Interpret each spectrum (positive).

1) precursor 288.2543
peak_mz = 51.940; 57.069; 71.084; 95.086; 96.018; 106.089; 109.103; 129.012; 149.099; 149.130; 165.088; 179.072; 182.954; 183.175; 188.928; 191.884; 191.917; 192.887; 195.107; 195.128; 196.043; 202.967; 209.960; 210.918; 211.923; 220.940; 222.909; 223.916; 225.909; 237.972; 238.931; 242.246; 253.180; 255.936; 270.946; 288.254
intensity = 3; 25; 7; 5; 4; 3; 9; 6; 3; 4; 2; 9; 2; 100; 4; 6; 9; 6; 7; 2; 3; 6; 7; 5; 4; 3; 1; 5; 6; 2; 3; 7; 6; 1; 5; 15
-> The ion is C16H34NO3+. RT 725 s.
Peaks:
57.069 = C4H9+
71.084 = C5H11+
95.086 = C7H11+
183.175 = C12H23O+
242.246 = C15H32NO+
288.254 = C16H34NO3+ (precursor)

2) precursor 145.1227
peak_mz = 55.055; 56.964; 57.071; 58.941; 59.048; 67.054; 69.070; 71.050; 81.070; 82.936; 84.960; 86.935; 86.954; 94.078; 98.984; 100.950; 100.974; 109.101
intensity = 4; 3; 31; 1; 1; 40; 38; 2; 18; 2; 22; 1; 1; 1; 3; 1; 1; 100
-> Ion C8H17O2+, likely [M+H]+ of C8H16O2; structure open. RT 566 s.
Peaks:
57.071 = C4H9+
67.054 = C5H7+
69.070 = C5H9+
81.070 = C6H9+
109.101 = C8H13+

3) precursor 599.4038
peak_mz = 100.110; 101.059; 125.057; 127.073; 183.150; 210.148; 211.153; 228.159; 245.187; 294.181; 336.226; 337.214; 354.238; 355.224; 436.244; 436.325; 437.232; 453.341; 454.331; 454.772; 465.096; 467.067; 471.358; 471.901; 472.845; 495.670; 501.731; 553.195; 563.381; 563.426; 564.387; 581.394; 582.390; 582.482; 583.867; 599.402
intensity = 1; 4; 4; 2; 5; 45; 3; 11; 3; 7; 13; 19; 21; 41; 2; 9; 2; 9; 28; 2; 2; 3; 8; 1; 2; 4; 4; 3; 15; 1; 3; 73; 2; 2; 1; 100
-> Ion C30H55N4O8+, likely [M+H]+ of C30H54N4O8; structure open. RT 629 s.
Chance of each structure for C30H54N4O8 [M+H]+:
O=C(O)CCCCC(=O)NCCCCCCNC(=O)CCCCC(=O)NCCCCCCNC(=O)CCCCC(=O)O (in silico): 0.13
O=C(O)CCCCCNC(=O)CCCCCNC(=O)CCCCCNC(=O)CCCCCNC(=O)CCCCC(=O)O: 0.05
O=C(O)CCCCCNC(=O)CCCCCNC(=O)CCCCC(=O)NCCCCCC(=O)NCCCCCC(=O)O: 0.03
not listed: 0.79
Peaks:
125.057 = C2H9N2O4+
183.150 = C10H19N2O+
228.159 = C12H22NO3+
294.181 = C15H24N3O3+
337.214 = C18H29N2O4+
354.238 = C18H32N3O4+
355.224 = C18H31N2O5+
563.381 = C30H51N4O6+
581.394 = C30H53N4O7+
599.402 = C30H55N4O8+ (precursor)

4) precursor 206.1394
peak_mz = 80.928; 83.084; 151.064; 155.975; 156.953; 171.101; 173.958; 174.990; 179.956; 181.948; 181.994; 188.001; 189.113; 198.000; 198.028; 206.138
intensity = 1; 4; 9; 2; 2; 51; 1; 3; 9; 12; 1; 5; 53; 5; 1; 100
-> The ion is C9H20NO4+. RT 635 s.
Chance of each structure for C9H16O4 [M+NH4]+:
Azelaic acid, O=C(O)CCCCCCCC(=O)O: 0.30
not listed: 0.70
Peaks:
83.084 = C6H11+
171.101 = C9H15O3+
189.113 = C9H17O4+
206.138 = C9H20NO4+ (precursor)

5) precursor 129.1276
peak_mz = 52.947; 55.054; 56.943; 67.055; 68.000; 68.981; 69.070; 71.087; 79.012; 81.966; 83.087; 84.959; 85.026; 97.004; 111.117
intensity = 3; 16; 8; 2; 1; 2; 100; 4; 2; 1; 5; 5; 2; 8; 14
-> The ion is C8H17O+. RT 508 s.
Peaks:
55.054 = C4H7+
69.070 = C5H9+
83.087 = C6H11+
111.117 = C8H15+

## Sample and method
MS platform: 6545 Q-TOF LC/MS
Study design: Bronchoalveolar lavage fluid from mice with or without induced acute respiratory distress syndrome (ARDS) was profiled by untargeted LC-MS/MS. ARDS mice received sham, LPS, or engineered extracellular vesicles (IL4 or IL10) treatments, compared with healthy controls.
Run type: blank
Study: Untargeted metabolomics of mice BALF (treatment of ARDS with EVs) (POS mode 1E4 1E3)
Tags: BALF, Mouse, ARDS, lung inflammation, Extracellular vesicles
